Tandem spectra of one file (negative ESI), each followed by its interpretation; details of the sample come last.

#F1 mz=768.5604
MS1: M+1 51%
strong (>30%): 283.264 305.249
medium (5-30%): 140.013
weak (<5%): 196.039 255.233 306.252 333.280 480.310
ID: C43H79NO8P-; most likely C43H80NO8P as [M-H]-. No structure assigned. Class: Glycerophospholipids. Retention 21.3 min. CE 30.
Annotated peaks: 140.013 C2H7NO4P-; 283.264 C18H35O2-; 305.249 C20H33O2-

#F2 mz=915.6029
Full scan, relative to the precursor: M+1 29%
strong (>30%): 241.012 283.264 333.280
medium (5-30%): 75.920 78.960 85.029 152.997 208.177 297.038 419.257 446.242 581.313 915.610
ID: C49H88O13P-; most likely C49H89O13P as [M-H]-. No structure assigned. Retention 21.3 min. CE 30.
Annotated peaks: 78.960 O3P-; 85.029 C4H5O2-; 152.997 C3H6O5P-; 241.012 C6H10O8P-; 283.264 C18H35O2-; 297.038 C9H14O9P-; 333.280 C22H37O2-; 419.257 C21H40O6P-; 581.313 C27H50O11P-

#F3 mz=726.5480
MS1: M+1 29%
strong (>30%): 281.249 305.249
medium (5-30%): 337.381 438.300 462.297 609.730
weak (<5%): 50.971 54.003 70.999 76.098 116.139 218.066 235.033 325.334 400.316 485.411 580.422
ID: C41H77NO7P-; most likely C41H78NO7P as [M-H]-. No structure assigned. Retention 21.1 min. CE 30.
Annotated peaks: 281.249 C18H33O2-; 305.249 C20H33O2-; 438.300 C21H45NO6P-; 485.411 C29H58O3P-

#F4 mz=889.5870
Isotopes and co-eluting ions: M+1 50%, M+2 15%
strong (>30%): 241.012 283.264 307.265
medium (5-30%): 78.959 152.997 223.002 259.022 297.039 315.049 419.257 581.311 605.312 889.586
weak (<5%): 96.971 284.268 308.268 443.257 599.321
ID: C47H86O13P-; most likely C47H87O13P as [M-H]-. No structure assigned. Class: Glycerophospholipids. Retention 21.0 min. CE 30.
Annotated peaks: 78.959 O3P-; 96.971 H2O4P-; 152.997 C3H6O5P-; 223.002 C6H8O7P-; 241.012 C6H10O8P-; 259.022 C6H12O9P-; 283.264 C18H35O2-; 297.039 C9H14O9P-; 307.265 C20H35O2-; 315.049 C9H16O10P-; 419.257 C21H40O6P-; 443.257 C23H40O6P-; 581.311 C27H50O11P-; 599.321 C27H52O12P-; 605.312 C29H50O11P-; 889.586 C47H86O13P- (precursor)

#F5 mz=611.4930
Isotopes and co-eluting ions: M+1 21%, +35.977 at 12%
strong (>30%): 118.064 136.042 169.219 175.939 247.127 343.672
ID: Unknown. Retention 20.9 min. CE 30.

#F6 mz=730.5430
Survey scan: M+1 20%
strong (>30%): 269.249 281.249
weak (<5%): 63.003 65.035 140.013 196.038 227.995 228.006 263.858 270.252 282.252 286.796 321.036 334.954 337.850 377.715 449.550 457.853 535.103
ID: Lipid: PE 17:0_18:1 (C40H78NO8P, [M-H]-). Retention 20.9 min. CE 30.
Annotated peaks: 269.249 C17H33O2-; 281.249 C18H33O2-

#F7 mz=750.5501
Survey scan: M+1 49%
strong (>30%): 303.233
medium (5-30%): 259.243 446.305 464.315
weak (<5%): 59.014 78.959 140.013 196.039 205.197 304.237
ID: Not annotated. Retention 21.2 min. CE 30.

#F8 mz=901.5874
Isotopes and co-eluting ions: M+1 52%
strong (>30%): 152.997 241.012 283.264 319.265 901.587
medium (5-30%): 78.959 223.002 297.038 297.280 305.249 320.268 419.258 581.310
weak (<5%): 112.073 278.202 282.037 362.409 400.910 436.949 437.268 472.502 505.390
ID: C48H86O13P-; most likely C48H87O13P as [M-H]-. No structure assigned. Retention 20.8 min. CE 30.
Annotated peaks: 78.959 O3P-; 152.997 C3H6O5P-; 223.002 C6H8O7P-; 241.012 C6H10O8P-; 283.264 C18H35O2-; 297.038 C9H14O9P-; 297.280 C19H37O2-; 305.249 C20H33O2-; 319.265 C21H35O2-; 505.390 C31H53O5-; 581.310 C27H50O11P-; 901.587 C48H86O13P- (precursor)

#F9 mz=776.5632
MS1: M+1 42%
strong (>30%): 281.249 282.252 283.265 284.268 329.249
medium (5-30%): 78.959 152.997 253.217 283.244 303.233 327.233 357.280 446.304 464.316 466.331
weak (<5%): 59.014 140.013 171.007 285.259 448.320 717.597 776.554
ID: C45H79NO7P-; most likely C45H80NO7P as [M-H]-. No structure assigned. Retention 21.2 min. CE 30.
Annotated peaks: 59.014 C2H3O2-; 78.959 O3P-; 152.997 C3H6O5P-; 253.217 C16H29O2-; 281.249 C18H33O2-; 283.244 C21H31-; 283.265 C18H35O2-; 303.233 C20H31O2-; 327.233 C22H31O2-; 329.249 C22H33O2-; 357.280 C24H37O2-; 446.304 C23H45NO5P-; 448.320 C23H47NO5P-; 464.316 C23H47NO6P-; 776.554 C45H79NO7P- (precursor)

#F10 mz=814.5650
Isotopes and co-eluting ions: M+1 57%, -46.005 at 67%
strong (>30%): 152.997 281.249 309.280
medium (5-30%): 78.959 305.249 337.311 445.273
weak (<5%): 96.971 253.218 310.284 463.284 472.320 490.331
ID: The ion is C44H81NO10P-. Retention 20.8 min. CE 30.
Annotated peaks: 78.959 O3P-; 152.997 C3H6O5P-; 253.218 C16H29O2-; 281.249 C18H33O2-; 305.249 C20H33O2-; 309.280 C20H37O2-; 337.311 C22H41O2-; 445.273 C23H42O6P-; 490.331 C25H49NO6P-

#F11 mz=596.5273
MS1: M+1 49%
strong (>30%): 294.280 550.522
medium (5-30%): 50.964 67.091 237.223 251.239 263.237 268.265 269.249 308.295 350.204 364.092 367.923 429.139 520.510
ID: The ion is C36H70NO5-. Class: Sphingolipids. Retention 20.8 min. CE 30.
Annotated peaks: 237.223 C16H29O-; 251.239 C17H31O-; 263.237 C18H31O-; 268.265 C17H34NO-; 269.249 C17H33O2-; 294.280 C19H36NO-; 308.295 C20H38NO-; 520.510 C34H66NO2- loss of C2H4O3; 550.522 C35H68NO3- loss of CH2O2

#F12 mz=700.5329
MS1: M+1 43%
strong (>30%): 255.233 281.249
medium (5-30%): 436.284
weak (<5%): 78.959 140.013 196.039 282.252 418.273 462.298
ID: C39H75NO7P-; most likely C39H76NO7P as [M-H]-. No structure assigned. Class: Glycerophospholipids. Retention 21.3 min. CE 30.
Annotated peaks: 255.233 C16H31O2-; 281.249 C18H33O2-; 436.284 C21H43NO6P-

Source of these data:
Sample origin: Homo sapiens
MS platform: Thermo Q Exactive Orbitrap
Study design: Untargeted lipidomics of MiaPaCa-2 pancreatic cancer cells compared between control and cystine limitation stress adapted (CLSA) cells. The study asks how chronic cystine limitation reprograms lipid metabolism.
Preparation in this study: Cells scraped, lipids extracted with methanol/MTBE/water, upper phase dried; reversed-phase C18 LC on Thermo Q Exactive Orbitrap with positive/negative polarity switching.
Material: pancreatic cancer cells
Extract: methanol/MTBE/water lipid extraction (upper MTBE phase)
Strain: MiaPaCa-2
Sample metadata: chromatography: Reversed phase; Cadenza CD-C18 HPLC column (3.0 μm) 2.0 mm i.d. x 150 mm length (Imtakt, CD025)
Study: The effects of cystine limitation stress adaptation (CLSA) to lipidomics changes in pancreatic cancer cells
